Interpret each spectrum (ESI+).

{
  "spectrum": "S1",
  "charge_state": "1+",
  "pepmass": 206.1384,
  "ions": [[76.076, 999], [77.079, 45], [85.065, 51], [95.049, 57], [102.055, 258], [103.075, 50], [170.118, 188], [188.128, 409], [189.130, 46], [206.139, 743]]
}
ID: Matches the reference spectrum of Dexpanthenol. Formula C9H19NO4, ion [M+H]+, structure CC(C)(CO)C(O)C(=O)NCCCO. No standard was run, so an isomer is possible. It comes off at 112 s.
Fragment ions: 206.139 precursor | 188.128 C9H18NO3+ loss of H2O | 170.118 C9H16NO2+ loss of 2 H2O | 103.075 C5H11O2+ | 102.055 C4H8NO2+ | 95.049 C6H7O+ | 85.065 C5H9O+ | 76.076 C3H10NO+

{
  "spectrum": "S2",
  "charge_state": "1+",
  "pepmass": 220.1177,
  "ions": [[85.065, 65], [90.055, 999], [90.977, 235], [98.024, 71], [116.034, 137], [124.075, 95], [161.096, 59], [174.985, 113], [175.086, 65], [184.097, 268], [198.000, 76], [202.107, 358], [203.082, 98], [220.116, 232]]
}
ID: [M+H]+ of C9H17NO5. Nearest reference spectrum pantothenic acid, CC(C)(CO)C(O)C(=O)NCCC(=O)O; the fit is partial, so an isomer is as likely. It comes off at 113 s.
Fragment ions: 220.116 precursor | 202.107 C9H16NO4+ loss of H2O | 184.097 C9H14NO3+ loss of 2 H2O | 124.075 C7H10NO+ loss of C2H8O4 | 116.034 C4H6NO3+ | 98.024 C4H4NO2+ | 90.055 C3H8NO2+ | 85.065 C5H9O+

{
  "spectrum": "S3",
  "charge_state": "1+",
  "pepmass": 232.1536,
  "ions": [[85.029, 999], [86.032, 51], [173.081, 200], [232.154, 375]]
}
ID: CAR 4:0, C11H21NO4, [M+H]+ (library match). The spectrum gives chain length, not branching or attachment site. It comes off at 123 s.
Fragment ions: 232.154 precursor | 173.081 C8H13O4+ loss of C3H9N | 85.029 C4H5O2+

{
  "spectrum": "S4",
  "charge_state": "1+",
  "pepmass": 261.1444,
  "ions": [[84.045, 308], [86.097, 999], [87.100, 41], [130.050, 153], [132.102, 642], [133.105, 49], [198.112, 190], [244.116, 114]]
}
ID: gamma-Glutamylleucine, C11H20N2O5, [M+H]+, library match (level 2). SMILES CC(C)CC(NC(=O)CCC(N)C(=O)O)C(=O)O No standard was run, so an isomer is possible. It comes off at 151 s.
Fragment ions: 198.112 C10H16NO3+ loss of CH5NO2 | 132.102 C6H14NO2+ | 130.050 C5H8NO3+ | 86.097 C5H12N+ | 84.045 C4H6NO+

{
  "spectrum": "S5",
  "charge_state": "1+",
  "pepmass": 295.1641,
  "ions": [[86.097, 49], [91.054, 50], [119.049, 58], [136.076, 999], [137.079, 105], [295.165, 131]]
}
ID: [M+H]+ of C15H22N2O4. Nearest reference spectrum H-Tyr-Ile-OH, CCC(C)C(NC(=O)C(N)Cc1ccc(O)cc1)C(=O)O; the fit is partial, so an isomer is as likely. The spectrum does not separate it from H-Tyr-Leu-OH (CC(C)CC(NC(=O)C(N)Cc1ccc(O)cc1)C(=O)O). It comes off at 197 s.
Fragment ions: 295.165 precursor | 136.076 C8H10NO+ | 119.049 C8H7O+ | 91.054 C7H7+ | 86.097 C5H12N+

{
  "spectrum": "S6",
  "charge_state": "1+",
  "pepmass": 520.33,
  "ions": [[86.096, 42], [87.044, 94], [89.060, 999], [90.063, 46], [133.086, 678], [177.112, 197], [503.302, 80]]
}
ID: Level 2: undecaethylene glycol | C22H46O12 | [M+NH4]+ | OCCOCCOCCOCCOCCOCCOCCOCCOCCOCCOCCO. It comes off at 253 s.
Fragment ions: 177.112 C8H17O4+ | 133.086 C6H13O3+ | 89.060 C4H9O2+ | 87.044 C4H7O2+

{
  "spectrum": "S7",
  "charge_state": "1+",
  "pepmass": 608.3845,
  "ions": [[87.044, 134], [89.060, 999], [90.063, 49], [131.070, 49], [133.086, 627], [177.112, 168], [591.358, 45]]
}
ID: Level 3: C26H54O14 | [M+NH4]+ | HO-PEG13-OH or isomer | O(CCO)CCOCCOCCOCCOCCOCCOCCOCCOCCOCCOCCOCCO. It comes off at 274 s.
Fragment ions: 177.112 C8H17O4+ | 133.086 C6H13O3+ | 89.060 C4H9O2+ | 87.044 C4H7O2+

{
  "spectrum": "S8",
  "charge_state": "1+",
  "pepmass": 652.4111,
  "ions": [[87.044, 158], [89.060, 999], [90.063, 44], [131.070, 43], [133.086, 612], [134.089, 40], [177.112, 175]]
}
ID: [M+NH4]+ of C28H58O15. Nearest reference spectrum HO-PEG14-OH, OCCOCCOCCOCCOCCOCCOCCOCCOCCOCCOCCOCCOCCOCCO; the fit is partial, so an isomer is as likely. It comes off at 283 s.
Fragment ions: 177.112 C8H17O4+ | 133.086 C6H13O3+ | 131.070 C6H11O3+ | 89.060 C4H9O2+ | 87.044 C4H7O2+

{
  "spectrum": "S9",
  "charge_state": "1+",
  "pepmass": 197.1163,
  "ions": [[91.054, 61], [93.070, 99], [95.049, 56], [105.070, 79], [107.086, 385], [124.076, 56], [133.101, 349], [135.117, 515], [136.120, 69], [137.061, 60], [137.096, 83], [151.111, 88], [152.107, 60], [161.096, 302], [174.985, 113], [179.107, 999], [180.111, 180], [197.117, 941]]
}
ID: [M+H]+ of Loliolide (C11H16O3); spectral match. C12(C)CC(O)CC(C)(C)C1=CC(=O)O2. It comes off at 285 s.
Fragment ions: 197.117 precursor | 179.107 C11H15O2+ loss of H2O | 161.096 C11H13O+ loss of 2 H2O | 151.111 C10H15O+ loss of CH2O2 | 137.096 C9H13O+ loss of C2H4O2 | 137.061 C8H9O2+ loss of C3H8O | 135.117 C10H15+ loss of CH2O3 | 133.101 C10H13+ loss of CH2O2 + H2O | 107.086 C8H11+ loss of C3H6O3 | 105.070 C8H9+ loss of C3H8O3 | 95.049 C6H7O+ | 93.070 C7H9+ | 91.054 C7H7+

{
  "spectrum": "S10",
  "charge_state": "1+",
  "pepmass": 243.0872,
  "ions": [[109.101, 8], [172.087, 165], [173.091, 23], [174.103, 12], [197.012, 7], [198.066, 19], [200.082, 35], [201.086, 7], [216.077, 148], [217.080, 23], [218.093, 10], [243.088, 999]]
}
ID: Putatively lumichrome (C12H10N4O2, [M+H]+): Cc1cc2nc3[nH]c(=O)[nH]c(=O)c3nc2cc1C. It comes off at 320 s.
Fragment ions: 243.088 precursor | 216.077 C11H10N3O2+ loss of HCN | 200.082 C11H10N3O+ loss of HNCO | 198.066 C11H8N3O+ loss of CH3NO | 172.087 C10H10N3+ loss of C2HNO2

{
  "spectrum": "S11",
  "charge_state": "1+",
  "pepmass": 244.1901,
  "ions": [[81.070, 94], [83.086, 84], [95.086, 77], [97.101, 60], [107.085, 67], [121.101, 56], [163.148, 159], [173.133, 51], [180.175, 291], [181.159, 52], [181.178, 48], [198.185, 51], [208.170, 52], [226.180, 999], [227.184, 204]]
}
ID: [M+H]+, C13H25NO3, OC(=O)CNC(=O)CCCCCCCCCC, N-Undecanoylglycine [level 2] The spectrum does not place double bonds or branches. It comes off at 436 s.
Fragment ions: 226.180 C13H24NO2+ loss of H2O | 198.185 C12H24NO+ loss of CH2O2 | 181.159 C12H21O+ loss of CH5NO2 | 180.175 C12H22N+ loss of CH2O2 + H2O | 173.133 C13H17+ loss of H9NO3 | 163.148 C12H19+ loss of CH7NO3 | 121.101 C9H13+ | 107.085 C8H11+ | 97.101 C7H13+ | 95.086 C7H11+ | 83.086 C6H11+ | 81.070 C6H9+

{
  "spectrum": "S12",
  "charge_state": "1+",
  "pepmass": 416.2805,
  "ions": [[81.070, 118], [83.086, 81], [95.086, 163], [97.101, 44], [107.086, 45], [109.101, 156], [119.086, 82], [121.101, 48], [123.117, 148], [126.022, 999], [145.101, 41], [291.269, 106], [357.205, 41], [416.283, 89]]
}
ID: C22H41NO4S, [M+H]+: FA 20:2 amide of taurine or an isomer (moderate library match). The chain is known only by its carbons and double bonds. It comes off at 467 s.
Fragment ions: 416.283 precursor | 291.269 C20H35O+ | 126.022 C2H8NO3S+ | 123.117 C9H15+ | 121.101 C9H13+ | 119.086 C9H11+ | 109.101 C8H13+ | 97.101 C7H13+ | 95.086 C7H11+ | 83.086 C6H11+ | 81.070 C6H9+

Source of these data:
Source given for the study: environmental samples
Instrument: Q Exactive
Preparation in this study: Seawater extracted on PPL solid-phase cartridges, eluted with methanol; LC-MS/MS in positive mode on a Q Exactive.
Extract: PPL solid-phase extraction
Material: seawater dissolved organic matter
Method: positive mode
Title: Marine DOM Hawaii K-Bay Survey
